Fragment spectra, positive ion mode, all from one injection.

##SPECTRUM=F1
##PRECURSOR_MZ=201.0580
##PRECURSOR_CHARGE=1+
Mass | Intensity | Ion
95.049 | 2 | C6H7O+ (loss of C3H6O2S)
111.044 | 1 | 
119.086 | 4 | C9H11+ (loss of H2O3S)
123.044 | 5 | C7H7O2+ (loss of C2H6OS)
137.096 | 4 | C9H13O+ (loss of O2S)
138.068 | 45 | C8H10O2+•
168.024 | 2 | 
169.032 | 4 | C8H9O2S+ (loss of CH4O)
171.011 | 2 | C7H7O3S+ (loss of C2H6)
184.055 | 13 | C9H12O2S+•
186.035 | 16 | C8H10O3S+•
201.058 | 100 | precursor
-> C9H13O3S+; most likely C9H12O3S as [M+H]+. No structure assigned. Confidence 0.95. tR 2.6 min.
Structure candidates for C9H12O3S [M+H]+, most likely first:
- 0.06 1,4-dimethoxy-2-methylsulfinylbenzene, COc1ccc(OC)c(S(C)=O)c1
- 0.06 1,2-dimethoxy-4-methylsulfinylbenzene, COc1ccc(S(C)=O)cc1OC
- 0.88 not listed

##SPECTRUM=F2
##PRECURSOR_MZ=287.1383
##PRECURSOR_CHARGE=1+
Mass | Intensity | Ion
81.071 | 2 | 
130.065 | 4 | C9H8N+ (loss of C7H11NO3)
131.069 | 5 | 
147.057 | 2 | 
161.071 | 3 | C9H9N2O+ (loss of C7H10O2)
173.071 | 3 | C10H9N2O+ (loss of C6H10O2)
185.071 | 4 | C11H9N2O+ (loss of C5H10O2)
227.119 | 2 | 
241.134 | 8 | C15H17N2O+ (loss of CH2O2)
251.118 | 14 | C16H15N2O+ (loss of 2 H2O)
269.128 | 50 | C16H17N2O2+ (loss of H2O)
287.139 | 100 | precursor
-> C16H19N2O3+; most likely C16H18N2O3 as [M+H]+. No structure assigned. Confidence 0.81. tR 2.7 min.

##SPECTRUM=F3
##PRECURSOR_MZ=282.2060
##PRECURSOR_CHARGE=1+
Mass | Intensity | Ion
118.065 | 3 | 
146.096 | 6 | C10H12N+ (loss of C6H16O3)
147.104 | 5 | 
148.112 | 26 | C10H14N+ (loss of C6H14O3)
173.120 | 4 | 
188.143 | 48 | C13H18N+ (loss of C3H10O3)
206.154 | 100 | C13H20NO+ (loss of C3H8O2)
264.196 | 7 | C16H26NO2+ (loss of H2O)
282.206 | 59 | precursor
-> C16H28NO3+; most likely C16H27NO3 as [M+H]+. No structure assigned. Likely class: Benzene and substituted derivatives. Confidence 0.99. tR 2.6 min.

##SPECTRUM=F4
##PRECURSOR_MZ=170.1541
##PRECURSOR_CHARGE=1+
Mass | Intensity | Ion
79.054 | 6 | C6H7+ (loss of C4H13NO)
81.070 | 26 | C6H9+ (loss of C4H11NO)
83.086 | 17 | C6H11+ (loss of C4H9NO)
86.060 | 18 | C4H8NO+ (loss of C6H12)
93.070 | 22 | C7H9+ (loss of C3H11NO)
95.086 | 25 | C7H11+ (loss of C3H9NO)
97.065 | 41 | C6H9O+ (loss of C4H11N)
100.076 | 41 | C5H10NO+ (loss of C5H10)
107.086 | 29 | C8H11+ (loss of C2H9NO)
109.101 | 15 | C8H13+ (loss of C2H7NO)
111.081 | 17 | C7H11O+ (loss of C3H9N)
111.117 | 27 | C8H15+ (loss of C2H5NO)
114.091 | 47 | C6H12NO+ (loss of C4H8)
128.951 | 7 | 
135.117 | 94 | C10H15+ (loss of H2O + NH3)
146.961 | 6 | 
153.128 | 97 | C10H17O+ (loss of NH3)
170.154 | 100 | precursor
-> The ion is C10H20NO+. Confidence 1.00. tR 2.9 min.

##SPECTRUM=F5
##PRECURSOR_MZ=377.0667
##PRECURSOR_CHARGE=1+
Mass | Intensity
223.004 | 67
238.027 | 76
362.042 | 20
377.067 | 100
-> Unknown. tR 2.7 min.

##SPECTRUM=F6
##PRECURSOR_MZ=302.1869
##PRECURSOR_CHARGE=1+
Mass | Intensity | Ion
148.039 | 3 | 
257.165 | 25 | C16H21N2O+ (loss of CH3NO)
285.159 | 100 | C17H21N2O2+ (loss of NH3)
302.186 | 33 | precursor
-> C17H24N3O2+; most likely C17H23N3O2 as [M+H]+. No structure assigned. Confidence 0.73. tR 2.9 min.

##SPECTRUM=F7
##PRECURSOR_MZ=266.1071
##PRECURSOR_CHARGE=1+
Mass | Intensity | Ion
115.075 | 9 | 
121.051 | 68 | C5H5N4+ (loss of C6H11NOS)
151.007 | 6 | C5H3N4S+ (loss of C6H13NO)
152.057 | 22 | C5H6N5O+ (loss of C6H10S)
180.034 | 100 | C6H6N5S+ (loss of C5H10O)
183.022 | 8 | 
189.114 | 5 | C10H13N4+ (loss of CH3NOS)
192.034 | 10 | C7H6N5S+ (loss of C4H10O)
198.044 | 42 | C6H8N5OS+ (loss of C5H8)
210.045 | 19 | C7H8N5OS+ (loss of C4H8)
248.096 | 51 | C11H14N5S+ (loss of H2O)
251.083 | 12 | C10H13N5OS+•
266.107 | 93 | precursor
-> C11H16N5OS+; most likely C11H15N5OS as [M+H]+. No structure assigned. Likely class: Imidazopyrimidines. Confidence 0.95. tR 2.8 min.
Structure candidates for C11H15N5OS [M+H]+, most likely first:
- 0.21 CC(C)=CCNc1nc(S(C)=O)nc2nc[nH]c12 (in silico)
- 0.79 not listed

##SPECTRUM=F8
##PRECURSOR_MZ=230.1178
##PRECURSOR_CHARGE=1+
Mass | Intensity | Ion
98.060 | 6 | C5H8NO+ (loss of C9H8O)
109.101 | 3 | 
129.070 | 13 | C10H9+ (loss of C4H7NO2)
135.116 | 5 | 
141.070 | 6 | C11H9+ (loss of C3H7NO2)
143.086 | 12 | C11H11+ (loss of C3H5NO2)
145.065 | 3 | 
153.128 | 3 | 
157.102 | 3 | 
167.086 | 50 | C13H11+ (loss of CH5NO2)
171.081 | 26 | C12H11O+ (loss of C2H5NO)
177.129 | 3 | 
185.096 | 67 | C13H13O+ (loss of CH3NO)
195.138 | 3 | 
212.165 | 5 | 
213.091 | 100 | C14H13O2+ (loss of NH3)
213.111 | 4 | 
230.118 | 25 | precursor
-> The ion is C14H16NO2+. Confidence 0.99. tR 2.6 min.

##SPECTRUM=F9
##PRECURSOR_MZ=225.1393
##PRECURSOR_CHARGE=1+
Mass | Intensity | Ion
166.065 | 24 | C12H8N+ (loss of C3H9N)
167.073 | 4 | 
182.084 | 7 | C12H10N2+•
183.092 | 41 | C12H11N2+ (loss of C3H6)
225.139 | 100 | precursor
-> C15H17N2+; most likely C15H16N2 as [M+H]+. No structure assigned. Confidence 0.99. tR 3.0 min.

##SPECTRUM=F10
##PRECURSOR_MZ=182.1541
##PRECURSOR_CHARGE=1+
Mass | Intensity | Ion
81.070 | 51 | C6H9+ (loss of C5H11NO)
83.086 | 12 | C6H11+ (loss of C5H9NO)
95.086 | 20 | C7H11+ (loss of C4H9NO)
97.101 | 8 | C7H13+ (loss of C4H7NO)
98.060 | 12 | C5H8NO+ (loss of C6H12)
100.076 | 5 | C5H10NO+ (loss of C6H10)
105.070 | 9 | C8H9+ (loss of C3H11NO)
107.085 | 7 | C8H11+ (loss of C3H9NO)
119.086 | 6 | C9H11+ (loss of C2H9NO)
121.102 | 9 | C9H13+ (loss of C2H7NO)
123.117 | 100 | C9H15+ (loss of C2H5NO)
126.092 | 10 | C7H12NO+ (loss of C4H8)
137.132 | 9 | C10H17+ (loss of CH3NO)
147.117 | 32 | C11H15+ (loss of H2O + NH3)
165.055 | 39 | 
165.128 | 27 | C11H17O+ (loss of NH3)
182.154 | 69 | precursor
-> The ion is C11H20NO+. Confidence 0.99. tR 2.8 min.

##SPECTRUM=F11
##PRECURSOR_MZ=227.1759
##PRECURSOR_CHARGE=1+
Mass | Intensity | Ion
86.060 | 5 | C4H8NO+ (loss of C8H15NO)
86.097 | 100 | C5H12N+ (loss of C7H11NO2)
90.977 | 9 | 
114.092 | 16 | C6H12NO+ (loss of C6H11NO)
121.101 | 7 | C9H13+ (loss of C3H10N2O2)
154.159 | 16 | C10H20N+ (loss of C2H3NO2)
163.112 | 5 | C11H15O+ (loss of CH8N2O)
181.121 | 9 | 
182.154 | 31 | C11H20NO+ (loss of CH3NO)
184.100 | 67 | 
199.181 | 11 | C11H23N2O+ (loss of CO)
227.176 | 75 | precursor
-> C12H23N2O2+; most likely C12H22N2O2 as [M+H]+. No structure assigned. Confidence 0.95. tR 2.7 min.
Structure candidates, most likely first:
- 0.45 Cyclo(L-leucyl-leucyl), CC(C)CC1NC(=O)C(CC(C)C)NC1=O as [M+H]+
- 0.08 Cyclo-(Leu-Ile), CCC(C)C1N=C(O)C(CC(C)C)N=C1O as [M+H]+
- 0.05 cyclo(L-isoleucyl-isoleucyl), CCC(C)C1NC(=O)C(C(C)CC)NC1=O as [M+H]+
- 0.04 Leucylleucine, CC(C)CC(N)C(=O)NC(CC(C)C)C(=O)O as [M+H-H2O]+
- 0.38 not listed

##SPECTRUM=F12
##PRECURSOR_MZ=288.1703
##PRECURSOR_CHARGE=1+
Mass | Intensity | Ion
243.149 | 23 | C15H19N2O+ (loss of CH3NO)
271.144 | 100 | C16H19N2O2+ (loss of NH3)
288.170 | 48 | precursor
-> C16H22N3O2+; most likely C16H21N3O2 as [M+H]+. No structure assigned. Confidence 0.91. tR 2.6 min.

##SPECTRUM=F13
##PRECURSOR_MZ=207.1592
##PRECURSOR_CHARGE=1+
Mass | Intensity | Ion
83.086 | 6 | C6H11+ (loss of C4H12O4)
89.060 | 100 | C4H9O2+ (piece *CCOCCO)
101.096 | 13 | C6H13O+ (piece *CCOCCCC)
133.086 | 15 | C6H13O3+ (piece *CCOCCOCCO)
145.122 | 4 | 
151.097 | 10 | C6H15O4+ (piece *OCCOCCOCCO)
-> C10H22O4, seen as [M+H]+; assigned to Triethylene glycol monobutyl ether, CCCCOCCOCCOCCO. Likely class: Organooxygen compounds. Confidence 0.98. tR 2.7 min.
Structure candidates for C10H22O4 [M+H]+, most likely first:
- 0.98 Triethylene glycol monobutyl ether, CCCCOCCOCCOCCO
- 0.02 not listed

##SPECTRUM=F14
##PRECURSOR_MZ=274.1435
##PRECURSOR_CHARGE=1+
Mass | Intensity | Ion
155.086 | 5 | C12H11+ (loss of C4H9NO3)
158.073 | 4 | 
167.086 | 6 | C13H11+ (loss of C3H9NO3)
171.081 | 7 | C12H11O+ (loss of C4H9NO2)
183.081 | 8 | C13H11O+ (loss of C3H9NO2)
193.101 | 16 | C15H13+ (loss of CH7NO3)
196.088 | 6 | 
201.091 | 5 | C13H13O2+ (loss of C3H7NO)
211.112 | 100 | C15H15O+ (loss of CH5NO2)
224.083 | 3 | 
239.107 | 71 | C16H15O2+ (loss of H2O + NH3)
256.133 | 10 | C16H18NO2+ (loss of H2O)
257.117 | 7 | C16H17O3+ (loss of NH3)
-> The ion is C16H20NO3+. Confidence 1.00. tR 3.0 min.

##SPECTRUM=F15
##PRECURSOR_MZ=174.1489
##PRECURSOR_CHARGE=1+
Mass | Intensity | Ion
79.054 | 7 | C6H7+ (loss of C3H13NO2)
81.070 | 27 | C6H9+ (loss of C3H11NO2)
83.049 | 11 | C5H7O+ (loss of C4H13NO)
86.060 | 15 | C4H8NO+ (loss of C5H12O)
93.070 | 20 | C7H9+ (loss of C2H11NO2)
95.086 | 23 | C7H11+ (loss of C2H9NO2)
97.065 | 24 | C6H9O+ (loss of C3H11NO)
97.101 | 53 | C7H13+ (loss of C2H7NO2)
100.076 | 30 | C5H10NO+ (loss of C4H10O)
111.117 | 31 | C8H15+ (loss of CH5NO2)
114.091 | 6 | C6H12NO+ (loss of C3H8O)
114.128 | 6 | C7H16N+ (loss of C2H4O2)
121.101 | 46 | C9H13+ (loss of 2 H2O + NH3)
139.112 | 100 | C9H15O+ (loss of H2O + NH3)
156.139 | 45 | C9H18NO+ (loss of H2O)
174.149 | 7 | precursor
-> The ion is C9H20NO2+. Likely class: Fatty Acyls. Confidence 1.00. tR 3.0 min.

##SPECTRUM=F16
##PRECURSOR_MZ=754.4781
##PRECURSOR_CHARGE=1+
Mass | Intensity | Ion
87.044 | 9 | C4H7O2+
89.060 | 100 | C4H9O2+
95.866 | 8 | 
103.075 | 76 | C5H11O2+
108.948 | 6 | 
133.086 | 58 | C6H13O3+
147.102 | 37 | C7H15O3+
162.916 | 6 | 
327.770 | 6 | 
366.712 | 6 | 
515.733 | 7 | 
-> C33H72NO17+; most likely C33H68O17 as [M+NH4]+. No structure assigned. Likely class: Organooxygen compounds. Confidence 0.92. tR 2.9 min.
Structure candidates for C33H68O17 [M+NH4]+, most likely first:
- 0.48 COCCOCCOCCOCCOCCOCCOCCOCCOCCOCCOCCOCCOCCOCCOCCOCCO
- 0.52 not listed

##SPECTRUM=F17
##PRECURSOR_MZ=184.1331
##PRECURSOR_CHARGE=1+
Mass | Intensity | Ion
79.055 | 5 | C6H7+ (loss of C4H11NO2)
81.070 | 4 | 
83.049 | 6 | C5H7O+ (loss of C5H11NO)
93.070 | 8 | C7H9+ (loss of C3H9NO2)
97.065 | 9 | C6H9O+ (loss of C4H9NO)
99.080 | 19 | C6H11O+ (loss of C4H7NO)
107.085 | 9 | C8H11+ (loss of C2H7NO2)
113.060 | 23 | C6H9O2+ (loss of C4H9N)
114.092 | 4 | 
121.101 | 16 | C9H13+ (loss of CH5NO2)
125.060 | 10 | C7H9O2+ (loss of C3H9N)
125.096 | 65 | C8H13O+ (loss of C2H5NO)
139.112 | 29 | C9H15O+ (loss of CH3NO)
149.096 | 8 | C10H13O+ (loss of H2O + NH3)
152.054 | 4 | 
166.123 | 10 | C10H16NO+ (loss of H2O)
167.107 | 100 | C10H15O2+ (loss of NH3)
184.133 | 32 | precursor
-> C10H18NO2+; most likely C10H17NO2 as [M+H]+. No structure assigned. Confidence 0.87. tR 2.6 min.

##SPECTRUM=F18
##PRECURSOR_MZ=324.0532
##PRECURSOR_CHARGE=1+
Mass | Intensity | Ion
109.029 | 11 | C6H5O2+
111.044 | 13 | C6H7O2+
125.006 | 13 | C6H5OS+ (loss of C8H9NO5)
125.023 | 14 | C6H5O3+ (loss of C8H9NO3S)
137.023 | 44 | C7H5O3+ (loss of C7H9NO3S)
138.985 | 46 | 
139.039 | 17 | C7H7O3+ (loss of C7H7NO3S)
140.047 | 73 | C7H8O3+•
153.001 | 10 | C7H5O2S+ (loss of C7H9NO4)
153.055 | 32 | C8H9O3+ (loss of C6H5NO3S)
154.050 | 87 | C7H8NO3+ (loss of C7H6O3S)
166.980 | 31 | 
171.011 | 100 | C7H7O3S+ (loss of C7H7NO3)
184.006 | 85 | C7H6NO3S+ (loss of C7H8O3)
184.990 | 76 | C7H5O4S+ (loss of C7H9NO2)
275.001 | 9 | C13H7O5S+ (loss of CH7NO)
307.027 | 71 | C14H11O6S+ (loss of NH3)
324.054 | 88 | precursor
-> C14H14NO6S+; most likely C14H13NO6S as [M+H]+. No structure assigned. Confidence 0.96. tR 2.8 min.

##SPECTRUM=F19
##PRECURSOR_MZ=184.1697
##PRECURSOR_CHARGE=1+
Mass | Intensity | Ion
81.070 | 18 | C6H9+ (loss of C5H13NO)
83.086 | 62 | C6H11+ (loss of C5H11NO)
86.060 | 11 | C4H8NO+ (loss of C7H14)
93.070 | 26 | C7H9+ (loss of C4H13NO)
95.086 | 22 | C7H11+ (loss of C4H11NO)
97.065 | 25 | C6H9O+ (loss of C5H13N)
97.101 | 11 | C7H13+ (loss of C4H9NO)
100.076 | 27 | C5H10NO+ (loss of C6H12)
107.086 | 29 | C8H11+ (loss of C3H11NO)
109.101 | 15 | C8H13+ (loss of C3H9NO)
111.080 | 24 | C7H11O+ (loss of C4H11N)
114.091 | 37 | C6H12NO+ (loss of C5H10)
121.101 | 26 | C9H13+ (loss of C2H9NO)
125.096 | 13 | C8H13O+ (loss of C3H9N)
128.107 | 21 | C7H14NO+ (loss of C4H8)
149.133 | 100 | C11H17+ (loss of H2O + NH3)
167.143 | 74 | C11H19O+ (loss of NH3)
184.170 | 76 | precursor
-> The ion is C11H22NO+. Confidence 1.00. tR 2.8 min.
Structure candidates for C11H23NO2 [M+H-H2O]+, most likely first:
- 0.05 3-hydroxyundecanamide, CCCCCCCCC(O)CC(N)=O
- 0.95 not listed

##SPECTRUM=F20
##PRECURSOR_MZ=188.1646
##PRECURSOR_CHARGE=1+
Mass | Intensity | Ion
81.070 | 16 | C6H9+ (loss of C4H13NO2)
83.086 | 8 | C6H11+ (loss of C4H11NO2)
86.060 | 8 | C4H8NO+ (loss of C6H14O)
93.070 | 10 | C7H9+ (loss of C3H13NO2)
95.086 | 16 | C7H11+ (loss of C3H11NO2)
97.065 | 24 | C6H9O+ (loss of C4H13NO)
100.076 | 20 | C5H10NO+ (loss of C5H12O)
107.086 | 15 | C8H11+ (loss of C2H11NO2)
109.101 | 9 | C8H13+ (loss of C2H9NO2)
111.081 | 9 | C7H11O+ (loss of C3H11NO)
111.117 | 15 | C8H15+ (loss of C2H7NO2)
114.091 | 28 | C6H12NO+ (loss of C4H10O)
135.117 | 68 | C10H15+ (loss of 2 H2O + NH3)
153.128 | 89 | C10H17O+ (loss of H2O + NH3)
170.154 | 100 | C10H20NO+ (loss of H2O)
-> C10H22NO2+; most likely C10H21NO2 as [M+H]+. No structure assigned. Confidence 0.79. tR 2.9 min.

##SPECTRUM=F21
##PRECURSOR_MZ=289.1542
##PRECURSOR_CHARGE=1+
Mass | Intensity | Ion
173.071 | 4 | 
243.149 | 28 | C15H19N2O+ (loss of CH2O2)
271.144 | 100 | C16H19N2O2+ (loss of H2O)
289.154 | 35 | precursor
-> C16H21N2O3+; most likely C16H20N2O3 as [M+H]+. No structure assigned. Confidence 0.90. tR 3.1 min.

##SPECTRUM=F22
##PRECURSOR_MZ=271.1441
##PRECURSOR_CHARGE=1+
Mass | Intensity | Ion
91.054 | 11 | C7H7+ (loss of C9H12N2O2)
95.049 | 5 | C6H7O+ (loss of C10H12N2O)
115.054 | 22 | C9H7+ (loss of C7H12N2O2)
117.070 | 51 | C9H9+ (loss of C7H10N2O2)
121.028 | 8 | C7H5O2+ (loss of C9H14N2)
131.049 | 12 | C9H7O+ (loss of C7H12N2O)
143.049 | 8 | C10H7O+ (loss of C6H12N2O)
160.076 | 10 | C10H10NO+ (loss of C6H9NO)
167.086 | 13 | C13H11+ (loss of C3H8N2O2)
181.101 | 12 | C14H13+ (loss of C2H6N2O2)
194.073 | 4 | 
195.081 | 23 | C14H11O+ (loss of C2H8N2O)
209.096 | 100 | C15H13O+ (loss of CH6N2O)
237.091 | 7 | 
254.118 | 22 | C16H16NO2+ (loss of NH3)
271.144 | 19 | precursor
-> C16H19N2O2+; most likely C16H18N2O2 as [M+H]+. No structure assigned. Confidence 0.84. tR 2.9 min.

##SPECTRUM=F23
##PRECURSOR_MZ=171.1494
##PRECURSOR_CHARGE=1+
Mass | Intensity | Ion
83.086 | 11 | C6H11+ (loss of C3H8N2O)
88.953 | 3 | 
89.071 | 62 | C3H9N2O+ (loss of C6H10)
97.101 | 3 | C7H13+ (loss of C2H6N2O)
143.086 | 2 | 
171.149 | 100 | precursor
-> C9H19N2O+; most likely C9H18N2O as [M+H]+. No structure assigned. Confidence 0.93. tR 2.8 min.
Structure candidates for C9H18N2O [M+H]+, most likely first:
- 0.08 2-amino-N-cyclohexylpropanamide, CC(N)C(=O)NC1CCCCC1
- 0.04 2-(methylamino)-N-(1-methylcyclopentyl)acetamide, CNCC(=O)NC1(C)CCCC1
- 0.04 1-Cyclohexyl-3-ethylurea, CCNC(=O)NC1CCCCC1
- 0.84 not listed

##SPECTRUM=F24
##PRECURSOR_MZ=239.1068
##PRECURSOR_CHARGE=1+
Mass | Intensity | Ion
91.054 | 10 | C7H7+ (loss of C9H8O2)
95.049 | 11 | C6H7O+ (loss of C10H8O)
103.054 | 84 | C8H7+ (loss of C8H8O2)
121.065 | 10 | C8H9O+ (loss of C8H6O)
131.049 | 74 | C9H7O+ (loss of C7H8O)
141.070 | 8 | C11H9+ (loss of C5H6O2)
157.065 | 9 | C11H9O+ (loss of C5H6O)
178.078 | 29 | C14H10+•
183.081 | 7 | C13H11O+ (loss of C3H4O)
183.117 | 11 | C14H15+ (loss of C2O2)
193.101 | 66 | C15H13+ (loss of CH2O2)
196.088 | 8 | 
197.096 | 9 | C14H13O+ (loss of C2H2O)
209.096 | 14 | C15H13O+ (loss of CH2O)
211.112 | 58 | C15H15O+ (loss of CO)
221.096 | 100 | C16H13O+ (loss of H2O)
224.083 | 18 | C15H12O2+•
239.107 | 98 | precursor
-> The ion is C16H15O2+. Confidence 1.00. tR 2.9 min.

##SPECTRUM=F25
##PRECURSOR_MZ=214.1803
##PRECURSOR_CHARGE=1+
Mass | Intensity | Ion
81.070 | 97 | C6H9+ (loss of C6H15NO2)
83.086 | 12 | C6H11+ (loss of C6H13NO2)
93.070 | 11 | C7H9+ (loss of C5H15NO2)
95.086 | 70 | C7H11+ (loss of C5H13NO2)
105.070 | 7 | C8H9+ (loss of C4H15NO2)
119.086 | 13 | C9H11+ (loss of C3H13NO2)
121.101 | 12 | C9H13+ (loss of C3H11NO2)
133.101 | 11 | C10H13+ (loss of C2H11NO2)
137.133 | 100 | C10H17+ (loss of C2H7NO2)
140.107 | 15 | 
141.000 | 7 | 
155.143 | 52 | C10H19O+ (loss of C2H5NO)
161.133 | 36 | C12H17+ (loss of 2 H2O + NH3)
179.143 | 15 | C12H19O+ (loss of H2O + NH3)
196.169 | 18 | C12H22NO+ (loss of H2O)
197.096 | 20 | 
197.155 | 7 | C12H21O2+ (loss of NH3)
214.180 | 32 | precursor
-> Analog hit: FA 12:1;O | [M+H]+ | delta -0.9840 | +HN -O. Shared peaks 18, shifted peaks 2. Likely C12H23NO2, observed as [M+H]+. Probably O replaced by NH (such as acid to amide); the site is not known. The scaffold is a hypothesis. tR 2.9 min.

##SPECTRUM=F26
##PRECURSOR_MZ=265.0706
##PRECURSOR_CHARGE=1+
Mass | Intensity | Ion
103.054 | 4 | C8H7+ (loss of C5H6O6)
131.049 | 7 | C9H7O+ (loss of C4H6O5)
149.060 | 5 | C9H9O2+ (loss of C4H4O4)
159.044 | 5 | C10H7O2+ (loss of C3H6O4)
162.031 | 5 | 
177.055 | 43 | C10H9O3+ (loss of C3H4O3)
190.025 | 4 | 
205.050 | 100 | C11H9O4+ (loss of C2H4O2)
207.029 | 7 | C10H7O5+ (loss of C3H6O)
219.065 | 4 | C12H11O4+ (loss of CH2O2)
222.053 | 9 | 
233.045 | 23 | C12H9O5+ (loss of CH4O)
235.024 | 8 | C11H7O6+ (loss of C2H6)
235.060 | 8 | C12H11O5+ (loss of CH2O)
237.076 | 10 | C12H13O5+ (loss of CO)
250.047 | 15 | C12H10O6+•
265.071 | 30 | precursor
-> C13H13O6+; most likely C13H12O6 as [M+H]+. No structure assigned. Confidence 0.93. tR 2.7 min.

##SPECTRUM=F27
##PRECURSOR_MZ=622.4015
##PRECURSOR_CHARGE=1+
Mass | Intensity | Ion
87.044 | 16 | C4H7O2+
89.060 | 100 | C4H9O2+
131.070 | 7 | C6H11O3+
133.086 | 76 | C6H13O3+
175.097 | 4 | C8H15O4+
177.112 | 23 | C8H17O4+
221.139 | 3 | 
283.175 | 4 | 
605.375 | 5 | C27H57O14+ (loss of NH3)
-> C27H60NO14+; most likely C27H56O14 as [M+NH4]+. No structure assigned. Likely class: Organooxygen compounds. Confidence 0.95. tR 2.6 min.
Structure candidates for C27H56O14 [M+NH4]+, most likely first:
- 0.30 COCCOCCOCCOCCOCCOCCOCCOCCOCCOCCOCCOCCOCCO
- 0.04 CC(O)COCCOCCOCCOCCOCCOCCOCCOCCOCCOCCOCCOCCO (in silico)
- 0.66 not listed

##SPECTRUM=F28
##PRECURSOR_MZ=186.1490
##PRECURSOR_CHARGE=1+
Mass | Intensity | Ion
81.070 | 25 | C6H9+ (loss of C4H11NO2)
107.086 | 6 | C8H11+ (loss of C2H9NO2)
109.101 | 19 | C8H13+ (loss of C2H7NO2)
113.060 | 3 | 
123.117 | 18 | C9H15+ (loss of CH5NO2)
133.101 | 24 | C10H13+ (loss of 2 H2O + NH3)
141.127 | 100 | C9H17O+ (loss of CH3NO)
151.112 | 22 | C10H15O+ (loss of H2O + NH3)
169.122 | 66 | C10H17O2+ (loss of NH3)
-> The ion is C10H20NO2+. Confidence 1.00. tR 3.0 min.

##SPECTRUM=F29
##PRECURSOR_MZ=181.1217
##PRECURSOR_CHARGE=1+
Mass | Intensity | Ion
79.054 | 17 | C6H7+ (loss of C5H10O2)
81.070 | 9 | C6H9+ (loss of C5H8O2)
83.049 | 29 | C5H7O+ (loss of C6H10O)
93.070 | 40 | C7H9+ (loss of C4H8O2)
95.086 | 46 | C7H11+ (loss of C4H6O2)
97.028 | 7 | C5H5O2+ (loss of C6H12)
97.065 | 7 | C6H9O+ (loss of C5H8O)
107.086 | 24 | C8H11+ (loss of C3H6O2)
111.044 | 8 | C6H7O2+ (loss of C5H10)
111.969 | 17 | 
119.086 | 7 | C9H11+ (loss of C2H6O2)
121.101 | 78 | C9H13+ (loss of C2H4O2)
123.081 | 8 | C8H11O+ (loss of C3H6O)
135.117 | 18 | C10H15+ (loss of CH2O2)
145.101 | 8 | C11H13+ (loss of 2 H2O)
152.095 | 9 | 
163.112 | 18 | C11H15O+ (loss of H2O)
181.122 | 100 | precursor
-> The ion is C11H17O2+. Confidence 1.00. tR 3.0 min.

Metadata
Species: Amycolatopsis
Instrument: Q-Exactive
Study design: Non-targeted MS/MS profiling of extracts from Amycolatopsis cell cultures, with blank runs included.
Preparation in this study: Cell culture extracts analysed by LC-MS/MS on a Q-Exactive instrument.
Method: Q-Exactive LC-MS/MS
Material: cell culture extract
Dataset: Amycolatopsis Extracts
